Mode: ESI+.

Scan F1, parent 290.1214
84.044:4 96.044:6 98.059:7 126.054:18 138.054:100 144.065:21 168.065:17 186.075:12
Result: Ion formula C12H20NO7+; adduct and structure open. Likely class: Organooxygen compounds. It comes off at 2.3 min.
Annotated peaks: m/z 96.044 C5H6NO+; m/z 98.059 C5H8NO+; m/z 126.054 C6H8NO2+; m/z 138.054 C7H8NO2+; m/z 144.065 C6H10NO3+; m/z 168.065 C8H10NO3+; m/z 186.075 C8H12NO4+

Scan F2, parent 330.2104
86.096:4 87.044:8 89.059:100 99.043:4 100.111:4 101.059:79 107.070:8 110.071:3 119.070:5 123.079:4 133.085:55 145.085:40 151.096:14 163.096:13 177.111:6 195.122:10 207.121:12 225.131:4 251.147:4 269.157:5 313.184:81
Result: C13H32NO8+; most likely C13H28O8 as [M+NH4]+. No structure assigned. Likely class: Glycerolipids. It comes off at 2.4 min.
Ranked candidates for C13H28O8 [M+NH4]+: OCCOCCOCCOCC(O)COCCOCCO (in silico): 0.07; OCCOCCOCCOCCOCC(O)COCCO (in silico): 0.04; pentaerythritol ethoxylate (3/4 EO/OH), OCCOCC(COCCO)(COCCO)COCCO: 0.03; other: 0.86
Annotated peaks: m/z 87.044 C4H7O2+; m/z 89.059 C4H9O2+; m/z 101.059 C5H9O2+; m/z 107.070 C4H11O3+; m/z 119.070 C5H11O3+; m/z 123.079 C8H11O+; m/z 133.085 C6H13O3+; m/z 145.085 C7H13O3+; m/z 151.096 C6H15O4+; m/z 163.096 C7H15O4+; m/z 177.111 C8H17O4+; m/z 195.122 C8H19O5+; m/z 269.157 C11H25O7+; m/z 313.184 C13H29O8+

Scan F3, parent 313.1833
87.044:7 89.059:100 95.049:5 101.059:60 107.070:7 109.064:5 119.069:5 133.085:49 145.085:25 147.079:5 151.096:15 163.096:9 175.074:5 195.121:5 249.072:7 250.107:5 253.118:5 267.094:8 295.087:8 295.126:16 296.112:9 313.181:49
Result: C13H29O8+; most likely C13H28O8 as [M+H]+. No structure assigned. Likely class: Glycerolipids. It comes off at 2.3 min.
Annotated peaks: m/z 87.044 C4H7O2+; m/z 89.059 C4H9O2+; m/z 95.049 C6H7O+; m/z 101.059 C5H9O2+; m/z 107.070 C4H11O3+; m/z 109.064 C7H9O+; m/z 119.069 C5H11O3+; m/z 133.085 C6H13O3+; m/z 145.085 C7H13O3+; m/z 147.079 C10H11O+; m/z 151.096 C6H15O4+; m/z 163.096 C7H15O4+; m/z 195.121 C8H19O5+; m/z 313.181 precursor

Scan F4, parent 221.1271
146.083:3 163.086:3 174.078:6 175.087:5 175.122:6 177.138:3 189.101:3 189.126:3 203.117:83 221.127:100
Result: C12H17N2O2+; most likely C12H16N2O2 as [M+H]+. No structure assigned. It comes off at 2.4 min.
Annotated peaks: m/z 175.122 C11H15N2+; m/z 203.117 C12H15N2O+; m/z 221.127 precursor

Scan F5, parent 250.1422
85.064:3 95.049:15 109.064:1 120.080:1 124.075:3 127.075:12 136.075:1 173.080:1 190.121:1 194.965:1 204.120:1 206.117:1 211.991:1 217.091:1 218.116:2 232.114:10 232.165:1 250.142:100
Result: Ion formula C14H20NO3+; adduct and structure open. It comes off at 2.3 min.
Annotated peaks: m/z 85.064 C5H9O+; m/z 95.049 C6H7O+; m/z 109.064 C7H9O+; m/z 124.075 C7H10NO+; m/z 127.075 C7H11O2+; m/z 136.075 C8H10NO+; m/z 218.116 C13H16NO2+; m/z 250.142 precursor

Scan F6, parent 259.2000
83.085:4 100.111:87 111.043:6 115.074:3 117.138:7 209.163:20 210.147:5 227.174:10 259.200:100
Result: C13H27N2O3+; most likely C13H26N2O3 as [M+H]+. No structure assigned. It comes off at 2.3 min.
Ranked candidates for C13H26N2O3 [M+H]+: methyl 6-(6-aminohexylamino)-6-oxohexanoate, COC(=O)CCCCC(=O)NCCCCCCN: 0.45; 7-(6-aminohexylamino)-7-oxoheptanoic acid, NCCCCCCNC(=O)CCCCCC(=O)O: 0.18; other: 0.37
Annotated peaks: m/z 83.085 C6H11+; m/z 100.111 C6H14N+; m/z 111.043 C6H7O2+; m/z 117.138 C6H17N2+; m/z 209.163 C12H21N2O+; m/z 210.147 C12H20NO2+; m/z 227.174 C12H23N2O2+; m/z 259.200 precursor

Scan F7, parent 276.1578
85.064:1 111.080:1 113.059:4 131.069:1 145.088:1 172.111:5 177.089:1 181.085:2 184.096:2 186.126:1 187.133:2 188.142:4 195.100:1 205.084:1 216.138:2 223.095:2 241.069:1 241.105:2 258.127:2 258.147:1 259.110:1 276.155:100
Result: No annotation. It comes off at 2.3 min.

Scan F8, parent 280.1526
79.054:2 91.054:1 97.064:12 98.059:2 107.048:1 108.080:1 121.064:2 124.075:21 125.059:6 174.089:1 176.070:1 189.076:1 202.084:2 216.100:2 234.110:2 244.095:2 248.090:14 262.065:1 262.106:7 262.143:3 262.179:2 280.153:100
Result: Ion formula C15H22NO4+; adduct and structure open. It comes off at 2.3 min.
Annotated peaks: m/z 79.054 C6H7+; m/z 91.054 C7H7+; m/z 97.064 C6H9O+; m/z 98.059 C5H8NO+; m/z 107.048 C7H7O+; m/z 108.080 C7H10N+; m/z 121.064 C8H9O+; m/z 124.075 C7H10NO+; m/z 125.059 C7H9O2+; m/z 174.089 C11H12NO+; m/z 176.070 C10H10NO2+; m/z 202.084 C12H12NO2+; m/z 216.100 C13H14NO2+; m/z 234.110 C13H16NO3+; m/z 262.143 C15H20NO3+; m/z 280.153 precursor

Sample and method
Source given for the study: environmental samples
Acquired on: Q Exactive
Study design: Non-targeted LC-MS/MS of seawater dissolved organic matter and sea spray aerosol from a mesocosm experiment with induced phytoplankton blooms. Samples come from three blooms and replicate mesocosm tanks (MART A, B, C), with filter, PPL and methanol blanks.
Bloom: 3
Setting: BEAST 2018 mesocosm experiment
Material: seawater dissolved organic matter
Extract: PPL solid-phase extraction
Study: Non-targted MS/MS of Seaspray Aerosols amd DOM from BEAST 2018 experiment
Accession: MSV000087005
